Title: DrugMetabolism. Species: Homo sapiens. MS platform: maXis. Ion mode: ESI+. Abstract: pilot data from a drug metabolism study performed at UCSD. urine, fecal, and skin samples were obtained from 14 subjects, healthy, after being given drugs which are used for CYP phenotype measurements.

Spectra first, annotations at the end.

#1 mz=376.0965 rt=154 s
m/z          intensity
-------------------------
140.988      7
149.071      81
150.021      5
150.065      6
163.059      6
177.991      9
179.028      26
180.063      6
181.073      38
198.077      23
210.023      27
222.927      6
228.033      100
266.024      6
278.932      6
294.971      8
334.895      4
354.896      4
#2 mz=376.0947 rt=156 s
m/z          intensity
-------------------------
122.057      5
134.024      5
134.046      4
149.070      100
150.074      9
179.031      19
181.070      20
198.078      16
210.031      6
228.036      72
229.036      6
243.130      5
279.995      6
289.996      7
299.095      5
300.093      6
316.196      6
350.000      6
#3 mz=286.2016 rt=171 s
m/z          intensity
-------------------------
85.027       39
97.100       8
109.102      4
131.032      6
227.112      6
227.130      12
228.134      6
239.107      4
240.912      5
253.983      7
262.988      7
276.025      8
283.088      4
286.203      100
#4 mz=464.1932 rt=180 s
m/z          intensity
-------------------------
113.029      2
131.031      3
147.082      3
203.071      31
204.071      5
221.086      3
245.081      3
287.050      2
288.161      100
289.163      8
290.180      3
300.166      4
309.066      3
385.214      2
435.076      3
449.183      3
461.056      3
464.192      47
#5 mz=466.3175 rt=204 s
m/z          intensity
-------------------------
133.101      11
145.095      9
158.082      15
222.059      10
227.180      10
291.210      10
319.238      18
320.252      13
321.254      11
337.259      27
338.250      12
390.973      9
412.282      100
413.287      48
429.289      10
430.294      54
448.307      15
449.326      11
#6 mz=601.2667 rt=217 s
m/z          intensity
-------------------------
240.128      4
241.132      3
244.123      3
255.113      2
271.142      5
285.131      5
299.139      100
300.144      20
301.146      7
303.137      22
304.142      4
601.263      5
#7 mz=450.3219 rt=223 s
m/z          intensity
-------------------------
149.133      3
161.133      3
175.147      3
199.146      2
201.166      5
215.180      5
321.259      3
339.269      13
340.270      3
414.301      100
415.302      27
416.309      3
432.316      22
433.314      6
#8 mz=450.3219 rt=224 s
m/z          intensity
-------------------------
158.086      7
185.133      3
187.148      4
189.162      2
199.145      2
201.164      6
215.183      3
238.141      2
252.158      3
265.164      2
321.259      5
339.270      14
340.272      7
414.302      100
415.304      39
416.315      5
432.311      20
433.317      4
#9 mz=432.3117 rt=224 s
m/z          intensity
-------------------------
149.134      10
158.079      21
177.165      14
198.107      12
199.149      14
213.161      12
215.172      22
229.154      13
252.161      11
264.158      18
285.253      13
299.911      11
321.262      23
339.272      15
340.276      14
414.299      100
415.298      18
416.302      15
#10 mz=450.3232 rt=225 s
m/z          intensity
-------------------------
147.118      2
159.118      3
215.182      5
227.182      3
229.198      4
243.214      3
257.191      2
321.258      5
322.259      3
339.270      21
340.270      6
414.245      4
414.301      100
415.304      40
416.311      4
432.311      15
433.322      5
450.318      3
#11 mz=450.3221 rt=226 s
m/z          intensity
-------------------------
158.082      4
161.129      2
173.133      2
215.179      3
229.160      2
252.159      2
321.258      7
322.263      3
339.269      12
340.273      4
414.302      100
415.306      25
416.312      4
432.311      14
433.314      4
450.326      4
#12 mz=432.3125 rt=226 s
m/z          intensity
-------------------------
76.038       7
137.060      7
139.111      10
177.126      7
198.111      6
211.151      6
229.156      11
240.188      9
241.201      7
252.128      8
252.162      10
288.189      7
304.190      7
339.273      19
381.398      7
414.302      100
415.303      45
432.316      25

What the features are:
1 (376.0965): Level 3: C17H17N3O5S | [M+H]+ | OC(=O)c1cnc(CS(=O)c2nc3cc(OC)ccc3[nH]2)c(C)c1OC or isomer.
Fragment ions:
- 149.071 C8H9N2O+
- 177.991 C3H4N3O4S+
- 179.028 C8H7N2OS+
- 180.063 C9H10NO3+
- 228.033 C9H10NO4S+
2 (376.0947): Level 3: C17H17N3O5S | [M+H]+ | COc1ccc2[nH]c(S(=O)Cc3ncc(C(=O)O)c(OC)c3C)nc2c1 or isomer.
Fragment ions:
- 149.070 C8H9N2O+
3 (286.2016): The ion is C15H28NO4+. Class: Fatty Acyls.
Fragment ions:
- 85.027 C4H5O2+
- 97.100 C7H13+
- 109.102 C8H13+
- 131.032 C5H7O4+
- 286.203 C15H28NO4+ precursor
4 (464.1932): Ion C23H30NO9+, likely [M+H]+ of C23H29NO9; structure open. Class: Organooxygen compounds.
Candidates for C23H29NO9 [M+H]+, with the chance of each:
- COc1cc(C=CC=CC(=O)N2CCCCC2)ccc1OC1OC(C(=O)O)C(O)C(O)C1O (in silico) 0.20
- none of these 0.80
Fragment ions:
- 288.161 C17H22NO3+
- 464.192 C23H30NO9+ precursor
5 (466.3175): glycocholic acid, CC(CCC(=O)NCC(=O)O)C1CCC2C3C(O)CC4CC(O)CCC4(C)C3CC(O)C12C or a close isomer (C26H43NO6, [M+H]+). Class: Steroids and steroid derivatives.
Candidates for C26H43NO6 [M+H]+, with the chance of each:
- glycocholic acid, CC(CCC(=O)NCC(=O)O)C1CCC2C3C(O)CC4CC(O)CCC4(C)C3CC(O)C12C 0.48
- CC(CCC(=O)NCC(=O)O)C1CCC2C3(O)CCC4CC(O)CCC4(C)C3CC(O)C12C 0.05
- glycohyocholic acid, CC(CCC(=O)NCC(=O)O)C1CCC2C3C(O)C(O)C4CC(O)CCC4(C)C3CCC12C 0.05
- none of these 0.42
Fragment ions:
- 133.101 C10H13+
- 158.082 C7H12NO3+
- 227.180 C17H23+
- 319.238 C24H31+
- 321.254 C24H33+
- 337.259 C17H37O6+
- 338.250 C16H36NO6+
- 412.282 C26H38NO3+ loss of 3 H2O
- 430.294 C26H40NO4+ loss of 2 H2O
- 448.307 C26H42NO5+ loss of H2O
6 (601.2667): The ion is C33H37N4O7+. Class: Tetrapyrroles and derivatives.
Fragment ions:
- 303.137 C21H19O2+
- 601.263 C33H37N4O7+ precursor
7 (450.3219): Neutral formula C26H43NO5 ([M+H]+); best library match Glycoursodeoxycholic acid, SMILES C(C)(CCC(=O)NCC(=O)O)C1CCC2C3C(O)CC4CC(O)CCC4(C)C3CCC12C. Could also be Glycohyodeoxycholic acid (CC(CCC(=O)NCC(=O)O)C1CCC2C3CC(O)C4CC(O)CCC4(C)C3CCC12C). (Lipids and lipid-like molecules / Steroids and steroid derivatives).
Fragment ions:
- 215.180 C16H23+
- 339.269 C24H35O+
- 414.301 C26H40NO3+ loss of 2 H2O
8 (450.3219): C26H43NO5, seen as [M+H]+. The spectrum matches Glycoursodeoxycholic acid, CC(CCC(=O)NCC(=O)O)C1CCC2C3C(O)CC4CC(O)CCC4(C)C3CCC12C (MSI level 2). Ambiguous: glycodeoxycholic acid (CC(CCC(=O)NCC(=O)O)C1CCC2C3CCC4CC(O)CCC4(C)C3CC(O)C12C) fits too. Class: Steroids and steroid derivatives.
Fragment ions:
- 185.133 C14H17+
- 187.148 C14H19+
- 189.162 C14H21+
- 199.145 C15H19+
- 201.164 C15H21+
- 238.141 C13H20NO3+
- 252.158 C14H22NO3+
- 339.270 C24H35O+
- 414.302 C26H40NO3+ loss of 2 H2O
- 432.311 C26H42NO4+ loss of H2O
9 (432.3117): The ion is C26H42NO4+.
Fragment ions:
- 158.079 C7H12NO3+
- 177.165 C13H21+
- 199.149 C15H19+
- 213.161 C16H21+
- 252.161 C14H22NO3+
- 264.158 C15H22NO3+
- 414.299 C26H40NO3+ loss of H2O
10 (450.3232): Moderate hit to Glycoursodeoxycholic acid, C(CC(=O)NCC(=O)O)C(C)C1CCC2C3C(O)CC4CC(O)CCC4(C)C3CCC12C; C26H43NO5 as [M+H]+. The formula is firmer than the structure. Alternative with the same formula: glycodeoxycholic acid (CC(CCC(=O)NCC(=O)O)C1CCC2C3CCC4CC(O)CCC4(C)C3CC(O)C12C). Compound class: Lipids and lipid-like molecules / Steroids and steroid derivatives.
Fragment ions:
- 321.258 C24H33+
- 339.270 C24H35O+
- 414.301 C26H40NO3+ loss of 2 H2O
- 432.311 C26H42NO4+ loss of H2O
- 450.318 C26H44NO5+ precursor
11 (450.3221): Neutral formula C26H43NO5 ([M+H]+); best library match Glycoursodeoxycholic acid, SMILES CC(CCC(=O)NCC(=O)O)C1CCC2C3C(O)CC4CC(O)CCC4(C)C3CCC12C. The isomer Glycohyodeoxycholic acid (CC(CCC(=O)NCC(=O)O)C1CCC2C3CC(O)C4CC(O)CCC4(C)C3CCC12C) fits about as well. Compound class: Lipids and lipid-like molecules > Steroids and steroid derivatives.
Fragment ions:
- 158.082 C7H12NO3+
- 215.179 C16H23+
- 321.258 C24H33+
- 339.269 C24H35O+
- 414.302 C26H40NO3+ loss of 2 H2O
- 432.311 C26H42NO4+ loss of H2O
12 (432.3125): glycodeoxycholic acid, CC(CCC(=O)NCC(=O)O)C1CCC2C3CCC4CC(O)CCC4(C)C3CC(O)C12C or a close isomer (C26H43NO5, [M+H-H2O]+). Class: Steroids and steroid derivatives.
Candidates, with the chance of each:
- glycodeoxycholic acid, CC(CCC(=O)NCC(=O)O)C1CCC2C3CCC4CC(O)CCC4(C)C3CC(O)C12C as [M+H-H2O]+ 0.48
- CC(CCC(=O)NCC(=O)O)C1CCC2C3CC=C4CC(O)CCC4(C)C3CCC12C as [M+H]+ 0.10
- Glycohyodeoxycholic acid, CC(CCC(=O)NCC(=O)O)C1CCC2C3CC(O)C4CC(O)CCC4(C)C3CCC12C as [M+H-H2O]+ 0.07
- Glycoursodeoxycholic acid, CC(CCC(=O)NCC(=O)O)C1CCC2C3C(O)CC4CC(O)CCC4(C)C3CCC12C as [M+H-H2O]+ 0.06
- CC(CCC(=O)NCC(=O)O)C1CCC2C3C(O)CC4CCCCC4(C)C3CC(O)C12C as [M+H-H2O]+ (in silico) 0.05
- none of these 0.24
Fragment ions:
- 76.038 C2H6NO2+
- 137.060 C8H9O2+
- 139.111 C9H15O+
- 177.126 C12H17O+
- 198.111 C10H16NO3+
- 229.156 C16H21O+
- 304.190 C18H26NO3+
- 414.302 C26H40NO3+ loss of H2O
